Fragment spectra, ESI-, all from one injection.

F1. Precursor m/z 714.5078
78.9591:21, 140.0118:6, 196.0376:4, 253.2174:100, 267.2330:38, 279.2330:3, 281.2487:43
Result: Fragments are those of a phosphatidylethanolamine. Mass fits PE 34:2, C39H74NO8P, as [M-H]-. Only the total of carbons and double bonds is known. Retention time: 2.2 min. Energy setting: 77.
Annotated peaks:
281.2487: C18H33O2-
267.2330: C17H31O2-
253.2174: C16H29O2-
140.0118: C2H7NO4P-
78.9591: O3P-

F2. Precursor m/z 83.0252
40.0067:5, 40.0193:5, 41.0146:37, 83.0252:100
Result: Likely formula C3H4N2O ([M-H]-, ion C3H3N2O-). Retention time: 2.2 min. Energy setting: 77.
Annotated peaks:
83.0252: precursor
40.0193: C2H2N-
Structure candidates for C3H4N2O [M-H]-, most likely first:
0.24 N-cyanoacetamide, CC(=O)NC#N
0.76 not listed

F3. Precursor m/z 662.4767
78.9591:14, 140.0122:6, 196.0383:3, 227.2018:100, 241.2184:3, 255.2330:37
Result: [M-H]- of PE 14:0_16:0, C35H70NO8P (rule-based lipid annotation). Retention time: 2.2 min. Energy setting: 77.
Annotated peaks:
255.2330: C16H31O2-
227.2018: C14H27O2-
140.0122: C2H7NO4P-
78.9591: O3P-

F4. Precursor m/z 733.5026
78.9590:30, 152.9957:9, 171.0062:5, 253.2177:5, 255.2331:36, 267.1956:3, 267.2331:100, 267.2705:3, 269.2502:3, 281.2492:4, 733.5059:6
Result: Level 3: PG 16:0_17:1 | C39H75O10P | [M-H]-. Retention time: 2.2 min. Energy setting: 77.
Annotated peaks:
733.5059: precursor
281.2492: C18H33O2-
267.2331: C17H31O2-
255.2331: C16H31O2-
253.2177: C16H29O2-
171.0062: C3H8O6P-
152.9957: C3H6O5P-
78.9590: O3P-

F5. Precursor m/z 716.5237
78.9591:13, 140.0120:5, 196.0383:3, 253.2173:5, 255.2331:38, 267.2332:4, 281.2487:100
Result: Lipid: PE 16:0_18:1 (C39H76NO8P, [M-H]-). Retention time: 2.2 min. Energy setting: 77.
Annotated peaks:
281.2487: C18H33O2-
255.2331: C16H31O2-
253.2173: C16H29O2-
140.0120: C2H7NO4P-
78.9591: O3P-

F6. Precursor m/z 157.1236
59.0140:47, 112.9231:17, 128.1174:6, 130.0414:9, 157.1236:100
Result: Likely formula C9H18O2 ([M-H]-, ion C9H17O2-). Retention time: 2.2 min. Energy setting: 77.
Annotated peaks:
157.1236: precursor
59.0140: C2H3O2-
Structure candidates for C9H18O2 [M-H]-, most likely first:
0.33 3,5,5-trimethyl-hexanoic acid, CC(CC(=O)O)CC(C)(C)C
0.03 Heptyl acetate, CCCCCCCOC(C)=O
0.64 not listed

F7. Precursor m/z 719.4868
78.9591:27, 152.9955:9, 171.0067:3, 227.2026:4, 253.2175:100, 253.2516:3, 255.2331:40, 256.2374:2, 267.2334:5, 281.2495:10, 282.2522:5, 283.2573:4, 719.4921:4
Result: Level 3: PG 16:0_16:1 | C38H73O10P | [M-H]-. Retention time: 2.2 min. Energy setting: 77.
Annotated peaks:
719.4921: precursor
281.2495: C18H33O2-
267.2334: C17H31O2-
255.2331: C16H31O2-
253.2175: C16H29O2-
227.2026: C14H27O2-
152.9955: C3H6O5P-
78.9591: O3P-

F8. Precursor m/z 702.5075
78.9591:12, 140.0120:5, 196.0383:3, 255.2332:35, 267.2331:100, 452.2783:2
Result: Fragments are those of a phosphatidylethanolamine. Mass fits PE 16:0_17:1, C38H74NO8P, as [M-H]-. Retention time: 2.2 min. Energy setting: 77.
Annotated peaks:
267.2331: C17H31O2-
255.2332: C16H31O2-
140.0120: C2H7NO4P-
78.9591: O3P-

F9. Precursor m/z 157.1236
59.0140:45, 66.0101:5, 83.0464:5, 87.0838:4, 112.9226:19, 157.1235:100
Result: Likely formula C9H18O2 ([M-H]-, ion C9H17O2-). Retention time: 2.1 min. Energy setting: 77.
Annotated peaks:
157.1235: precursor
59.0140: C2H3O2-
Structure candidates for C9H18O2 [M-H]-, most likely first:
0.33 3,5,5-trimethyl-hexanoic acid, CC(CC(=O)O)CC(C)(C)C
0.03 Heptyl acetate, CCCCCCCOC(C)=O
0.64 not listed

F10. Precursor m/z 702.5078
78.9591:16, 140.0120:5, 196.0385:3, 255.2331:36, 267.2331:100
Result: [M-H]- of PE 16:0_17:1, C38H74NO8P (rule-based lipid annotation). Retention time: 2.2 min. Energy setting: 77.
Annotated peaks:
267.2331: C17H31O2-
255.2331: C16H31O2-
140.0120: C2H7NO4P-
78.9591: O3P-

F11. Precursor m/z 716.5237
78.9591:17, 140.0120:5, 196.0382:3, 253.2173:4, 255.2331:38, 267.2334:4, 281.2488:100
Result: PE 16:0_18:1, C39H76NO8P, [M-H]-; phosphatidylethanolamine by its class-specific fragments. Chain lengths come from the fragments; sn-positions and double-bond positions are open. Retention time: 2.2 min. Energy setting: 77.
Annotated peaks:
281.2488: C18H33O2-
255.2331: C16H31O2-
253.2173: C16H29O2-
140.0120: C2H7NO4P-
78.9591: O3P-

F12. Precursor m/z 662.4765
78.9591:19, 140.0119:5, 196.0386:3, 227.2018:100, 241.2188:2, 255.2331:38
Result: Level 3: PE 14:0_16:0 | C35H70NO8P | [M-H]-. Retention time: 2.1 min. Energy setting: 77.
Annotated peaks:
255.2331: C16H31O2-
227.2018: C14H27O2-
140.0119: C2H7NO4P-
78.9591: O3P-

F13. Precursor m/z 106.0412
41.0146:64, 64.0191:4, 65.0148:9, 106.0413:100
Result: Composition C5H4N3-; not identified further. Possibly formed in the source. Retention time: 2.2 min. Energy setting: 77.
Annotated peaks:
106.0413: precursor
65.0148: C3HN2-
64.0191: C4H2N-

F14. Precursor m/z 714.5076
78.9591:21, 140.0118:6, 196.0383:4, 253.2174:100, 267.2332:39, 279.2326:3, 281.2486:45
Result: Level 3: PE 34:2 | C39H74NO8P | [M-H]-. Only the total of carbons and double bonds is known. Retention time: 2.1 min. Energy setting: 77.
Annotated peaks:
281.2486: C18H33O2-
267.2332: C17H31O2-
253.2174: C16H29O2-
140.0118: C2H7NO4P-
78.9591: O3P-

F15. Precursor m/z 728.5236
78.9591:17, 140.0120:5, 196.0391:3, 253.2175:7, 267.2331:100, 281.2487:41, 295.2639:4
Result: Level 3: PE 17:1_18:1 | C40H76NO8P | [M-H]-. Retention time: 2.2 min. Energy setting: 77.
Annotated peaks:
295.2639: C19H35O2-
281.2487: C18H33O2-
267.2331: C17H31O2-
253.2175: C16H29O2-
140.0120: C2H7NO4P-
78.9591: O3P-

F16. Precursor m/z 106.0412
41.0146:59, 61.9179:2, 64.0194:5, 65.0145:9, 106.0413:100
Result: Composition C5H4N3-; not identified further. Possibly formed in the source. Retention time: 2.1 min. Energy setting: 77.
Annotated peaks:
106.0413: precursor
65.0145: C3HN2-
64.0194: C4H2N-

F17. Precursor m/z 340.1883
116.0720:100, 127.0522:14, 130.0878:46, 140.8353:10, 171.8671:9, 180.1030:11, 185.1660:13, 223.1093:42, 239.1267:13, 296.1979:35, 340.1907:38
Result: Composition C16H26N3O5-; not identified further. Retention time: 2.1 min. Energy setting: 77.
Annotated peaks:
340.1907: precursor
296.1979: C15H26N3O3-
239.1267: C11H17N3O3-•
223.1093: C11H15N2O3-
185.1660: C10H21N2O-
180.1030: C10H14NO2-
130.0878: C6H12NO2-
127.0522: C5H7N2O2-
116.0720: C5H10NO2-

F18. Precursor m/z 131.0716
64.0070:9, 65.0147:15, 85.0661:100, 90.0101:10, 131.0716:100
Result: Composition C6H11O3-; not identified further. Retention time: 2.2 min. Energy setting: 77.
Annotated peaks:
131.0716: precursor
85.0661: C5H9O-

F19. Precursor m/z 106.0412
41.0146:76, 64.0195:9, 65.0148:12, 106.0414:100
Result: Composition C5H4N3-; not identified further. Possibly formed in the source. Retention time: 2.2 min. Energy setting: 77.
Annotated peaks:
106.0414: precursor
65.0148: C3HN2-
64.0195: C4H2N-

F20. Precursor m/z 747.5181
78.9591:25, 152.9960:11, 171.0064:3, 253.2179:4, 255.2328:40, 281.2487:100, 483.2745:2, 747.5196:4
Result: Lipid: PG 16:0_18:1 (C40H77O10P, [M-H]-). Retention time: 2.2 min. Energy setting: 77.
Annotated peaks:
747.5196: precursor
281.2487: C18H33O2-
255.2328: C16H31O2-
152.9960: C3H6O5P-
78.9591: O3P-

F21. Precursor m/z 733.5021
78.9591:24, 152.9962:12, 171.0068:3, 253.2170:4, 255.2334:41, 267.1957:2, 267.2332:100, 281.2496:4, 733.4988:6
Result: Head-group and chain ions give phosphatidylglycerol (or its isomer BMP): PG 16:0_17:1, C39H75O10P, [M-H]-. Retention time: 2.2 min. Energy setting: 77.
Annotated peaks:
733.4988: precursor
281.2496: C18H33O2-
267.2332: C17H31O2-
255.2334: C16H31O2-
152.9962: C3H6O5P-
78.9591: O3P-

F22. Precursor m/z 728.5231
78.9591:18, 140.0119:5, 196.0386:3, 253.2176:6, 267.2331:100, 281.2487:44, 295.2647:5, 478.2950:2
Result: Head-group and chain ions give phosphatidylethanolamine: PE 17:1_18:1, C40H76NO8P, [M-H]-. Retention time: 2.1 min. Energy setting: 77.
Annotated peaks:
295.2647: C19H35O2-
281.2487: C18H33O2-
267.2331: C17H31O2-
253.2176: C16H29O2-
140.0119: C2H7NO4P-
78.9591: O3P-

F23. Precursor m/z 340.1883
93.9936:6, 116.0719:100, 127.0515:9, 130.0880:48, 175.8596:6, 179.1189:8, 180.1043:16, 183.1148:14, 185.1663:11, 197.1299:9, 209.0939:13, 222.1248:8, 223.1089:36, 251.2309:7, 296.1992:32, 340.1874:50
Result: Composition C16H26N3O5-; not identified further. Retention time: 2.2 min. Energy setting: 77.
Annotated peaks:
340.1874: precursor
296.1992: C15H26N3O3-
223.1089: C11H15N2O3-
222.1248: C11H16N3O2-
209.0939: C10H13N2O3-
197.1299: C10H17N2O2-
185.1663: C10H21N2O-
183.1148: C9H15N2O2-
179.1189: C10H15N2O-
130.0880: C6H12NO2-
127.0515: C5H7N2O2-
116.0719: C5H10NO2-
93.9936: C4NO2-

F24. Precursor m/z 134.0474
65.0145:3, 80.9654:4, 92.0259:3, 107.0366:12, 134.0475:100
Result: C5H5N5, seen as [M-H]-; assigned to Adenine, Nc1nc[nH]c2ncnc1-2. Retention time: 2.2 min. Energy setting: 77.
Annotated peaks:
134.0475: precursor
107.0366: C4H3N4-
92.0259: C4H2N3-
65.0145: C3HN2-
Structure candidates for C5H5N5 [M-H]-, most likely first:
0.93 Adenine, Nc1nc[nH]c2ncnc1-2
0.07 not listed

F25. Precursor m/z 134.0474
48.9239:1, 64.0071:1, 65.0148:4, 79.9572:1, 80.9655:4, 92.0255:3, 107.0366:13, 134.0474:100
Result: Composition C5H4N5-; not identified further. Retention time: 2.2 min. Energy setting: 77.
Annotated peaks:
134.0474: precursor
107.0366: C4H3N4-
92.0255: C4H2N3-
65.0148: C3HN2-

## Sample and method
Organism: Escherichia coli
Instrument: Thermo Orbitrap Exploris 240
Sample metadata: time: 4 h; strain: clinical isolate; material: bacterial cell pellet; dose: 4x MIC
Project: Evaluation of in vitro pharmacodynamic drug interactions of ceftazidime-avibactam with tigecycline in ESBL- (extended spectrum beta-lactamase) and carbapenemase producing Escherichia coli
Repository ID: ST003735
